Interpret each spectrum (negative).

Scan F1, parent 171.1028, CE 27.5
{"mass": [59.0138,61.9883,65.0032,96.9603,99.0089,99.9259,125.0972,127.0763,127.1130,130.0874,134.8656,136.8629,153.0923,171.1028], "ab": [11,17,10,10,34,20,34,26,74,17,17,20,16,999], "assignment": ["C2H3O2-","","C4HO-","","C4H3O3-","","C8H13O-","C7H11O2-","C8H15O-","","","","C9H13O2-","C9H15O3- (precursor)"]}
Annotation: The ion is C9H15O3-.

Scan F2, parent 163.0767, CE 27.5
{"mass": [59.0139,69.8868,71.0138,85.0298,91.0191,101.0245,107.0504,119.0140,119.0505,119.0869,120.0580,135.0095,135.0819,163.0767], "ab": [273,122,117,117,265,245,586,145,999,430,165,199,247,347], "assignment": ["C2H3O2-","","C3H3O2-","C4H5O2-","","","C7H7O-","","C8H7O-","C9H11-","C8H8O-•","","C9H11O-","C10H11O2- (precursor)"]}
Annotation: The ion is C10H11O2-.

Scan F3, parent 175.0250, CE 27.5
{"mass": [57.0345,59.0138,71.0139,72.9931,75.0088,85.0296,87.0088,89.0246,95.0141,99.0089,113.0245,117.0196,132.9820,147.0452], "ab": [95,999,444,118,186,539,200,111,159,208,215,79,134,60], "assignment": ["C3H5O-","C2H3O2-","C3H3O2-","C2HO3-","C2H3O3-","C4H5O2-","C3H3O3-","C3H5O3-","C5H3O2-","C4H3O3-","C5H5O3-","C4H5O4-","",""]}
Annotation: The ion is C6H7O6-.

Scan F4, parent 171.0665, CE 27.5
{"mass": [59.0138,73.0296,87.0453,99.0090,99.9260,101.0609,113.0610,115.0402,115.0766,127.0768,129.0561,136.8629,153.0560,171.0668], "ab": [154,109,116,208,151,999,397,176,225,162,243,128,294,214], "assignment": ["C2H3O2-","C3H5O2-","C4H7O2-","C4H3O3-","","C5H9O2-","C6H9O2-","C5H7O3-","C6H11O2-","C7H11O2-","C6H9O3-","","C8H9O3-","C8H11O4- (precursor)"]}
Annotation: The ion is C8H11O4-.

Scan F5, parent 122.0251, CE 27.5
{"mass": [61.9884,66.0349,78.0350,79.0382,94.0300,95.0140,95.0334,102.8696,116.1159,122.0250], "ab": [535,100,936,55,496,118,27,25,30,999], "assignment": ["","C4H4N-","C5H4N-","","C5H4NO-","C5H3O2-","","","","C6H4NO2- (precursor)"]}
Annotation: The ion is C6H4NO2-. Class: Pyridines and derivatives.

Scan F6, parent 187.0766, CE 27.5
{"mass": [81.0346,82.0381,145.0661,172.0540,187.0767], "ab": [999,24,124,29,73], "assignment": ["C5H5O-","","C10H9O-","","C12H11O2- (precursor)"]}
Annotation: The ion is C12H11O2-.

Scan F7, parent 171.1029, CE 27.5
{"mass": [59.0138,61.9883,65.0032,68.9983,99.0089,99.9260,101.0609,125.0976,127.0765,127.1130,134.8652,136.8626,153.0921,171.1028], "ab": [12,15,12,12,32,26,18,28,24,75,18,23,16,999], "assignment": ["C2H3O2-","","C4HO-","C3HO2-","C4H3O3-","","C5H9O2-","C8H13O-","C7H11O2-","C8H15O-","","","C9H13O2-","C9H15O3- (precursor)"]}
Annotation: The ion is C9H15O3-.

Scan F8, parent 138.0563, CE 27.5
{"mass": [65.0032,67.0190,68.9983,94.0297,94.0379,95.0503,102.9593,108.0218,109.0248,110.0248,111.0088,123.0328,124.0364,138.0562], "ab": [38,75,47,83,92,44,59,630,55,81,117,999,61,940], "assignment": ["","C4H3O-","C3HO2-","C5H4NO-","","C6H7O-","","C6H4O2-•","","","","C6H5NO2-•","","C7H8NO2- (precursor)"]}
Annotation: The ion is C7H8NO2-.

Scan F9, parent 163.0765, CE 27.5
{"mass": [59.0138,85.0295,91.0189,93.0346,101.0246,107.0505,116.9210,119.0140,119.0504,119.0869,135.0088,135.0453,135.0818,163.0767], "ab": [175,136,239,191,278,283,90,108,999,248,228,110,129,260], "assignment": ["C2H3O2-","C4H5O2-","","C6H5O-","","C7H7O-","","","C8H7O-","C9H11-","","C8H7O2-","C9H11O-","C10H11O2- (precursor)"]}
Annotation: The ion is C10H11O2-.

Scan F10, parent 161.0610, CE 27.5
{"mass": [59.0138,71.0140,73.0295,85.0296,99.0454,117.0347,117.0558,118.0427,119.0504,120.0537,121.0296,145.0298,146.0377,161.0610], "ab": [14,12,12,14,14,41,17,70,311,16,36,19,33,999], "assignment": ["C2H3O2-","","","C4H5O2-","","C8H5O-","","C8H6O-•","C8H7O-","","C7H5O2-","C9H5O2-","C9H6O2-•","C10H9O2- (precursor)"]}
Annotation: The ion is C10H9O2-. Class: Cinnamic acids and derivatives.

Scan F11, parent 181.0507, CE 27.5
{"mass": [59.0138,71.0139,73.0296,89.0245,101.0245,123.0089,151.0038,152.0072,165.0195,166.0273,167.0306,181.0508], "ab": [66,70,29,37,57,179,907,31,23,999,42,124], "assignment": ["C2H3O2-","C3H3O2-","","","C4H5O3-","","","","","C8H6O4-•","","C9H9O4- (precursor)"]}
Annotation: The ion is C9H9O4-.

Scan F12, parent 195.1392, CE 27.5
{"mass": [109.0660,111.0816,125.0975,135.1183,138.0686,151.1128,152.9176,160.8419,167.1443,179.1078,195.1391], "ab": [39,32,10,5,32,8,5,9,70,50,999], "assignment": ["C7H9O-","C7H11O-","C8H13O-","C10H15-","C8H10O2-•","C10H15O-","","","C11H19O-","C11H15O2-","C12H19O2- (precursor)"]}
Annotation: The ion is C12H19O2-.

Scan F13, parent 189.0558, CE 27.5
{"mass": [68.9983,83.0139,119.0504,145.0297,145.0659,147.0453,148.0488,189.0558], "ab": [101,732,291,31,43,529,20,999], "assignment": ["C3HO2-","C4H3O2-","C8H7O-","C9H5O2-","C10H9O-","C9H7O2-","","C11H9O3- (precursor)"]}
Annotation: Likely formula C11H10O3 ([M-H]-, ion C11H9O3-).
Structure candidates for C11H10O3 [M-H]-, most likely first: 2-(4-hydroxyphenyl)-2,3-dihydropyran-4-one, O=C1C=COC(c2ccc(O)cc2)C1, p=0.11; 5-hydroxy-2-phenyl-2,3-dihydropyran-4-one, O=C1CC(c2ccccc2)OC=C1O, p=0.03; 1-(2-hydroxy-2H-chromen-3-yl)ethanone, CC(=O)C1=Cc2ccccc2OC1O, p=0.03; other, p=0.83

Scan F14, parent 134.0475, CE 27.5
{"mass": [65.0145,68.0255,92.0256,107.0365,108.0399,134.0474], "ab": [13,8,96,389,17,999], "assignment": ["C3HN2-","","C4H2N3-","C4H3N4-","","C5H4N5- (precursor)"]}
Annotation: Level 2: Adenine | C5H5N5 | [M-H]- | Nc1nc[nH]c2ncnc1-2 Regioisomers cannot be ruled out by MS2.

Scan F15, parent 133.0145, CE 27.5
{"mass": [59.0139,71.0139,72.0173,72.9932,89.0246,115.0039,116.0075,133.0145], "ab": [26,913,29,203,92,999,41,178], "assignment": ["","C3H3O2-","","C2HO3-","C3H5O3-","C4H3O4-","","C4H5O5- (precursor)"]}
Annotation: The ion is C4H5O5-. Class: Hydroxy acids and derivatives.

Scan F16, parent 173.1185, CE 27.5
{"mass": [67.0187,69.0748,93.0347,111.0090,111.0820,127.1131,131.0825,155.1078,171.1029,173.1184], "ab": [5,26,19,6,10,112,7,26,9,999], "assignment": ["C4H3O-","","C6H5O-","","C7H11O-","C8H15O-","","C9H15O2-","","C9H17O3- (precursor)"]}
Annotation: The ion is C9H17O3-.

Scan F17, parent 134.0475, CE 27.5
{"mass": [65.0144,92.0255,93.0349,107.0365,108.0400,134.0474], "ab": [13,97,13,388,14,999], "assignment": ["","C4H2N3-","","C4H3N4-","","C5H4N5- (precursor)"]}
Annotation: Best structure, with high confidence: Adenine, Nc1nc[nH]c2ncnc1-2 (C5H5N5, [M-H]-).
Structure candidates for C5H5N5 [M-H]-, most likely first: Adenine, Nc1nc[nH]c2ncnc1-2, p=0.94; other, p=0.06

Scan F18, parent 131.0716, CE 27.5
{"mass": [57.0346,69.0346,73.0296,85.0295,85.0660,86.0693,87.0452,113.0611,131.0715], "ab": [31,117,27,39,999,53,54,21,346], "assignment": ["","C4H5O-","","","C5H9O-","","C4H7O2-","","C6H11O3- (precursor)"]}
Annotation: The ion is C6H11O3-. Class: Fatty Acyls.

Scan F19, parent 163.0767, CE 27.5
{"mass": [147.0454,148.0533,149.0565,163.0767], "ab": [31,999,54,36], "assignment": ["","C9H8O2-•","","C10H11O2- (precursor)"]}
Annotation: The ion is C10H11O2-. Class: Phenols.

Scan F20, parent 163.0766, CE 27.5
{"mass": [59.0139,85.0296,91.0191,93.0346,101.0244,107.0505,119.0141,119.0505,119.0867,120.0590,135.0091,135.0818,148.0530,163.0766], "ab": [230,158,359,173,293,621,159,999,429,188,317,297,184,485], "assignment": ["C2H3O2-","C4H5O2-","","C6H5O-","","C7H7O-","","C8H7O-","C9H11-","C8H8O-•","","C9H11O-","C9H8O2-•","C10H11O2- (precursor)"]}
Annotation: The ion is C10H11O2-.

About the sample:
Study organism: Scutellaria barbata
Mass spectrometer: Q Exactive
Project: Reference metabolome of Scutellaria barbata, several tissues, redundant spectra removed
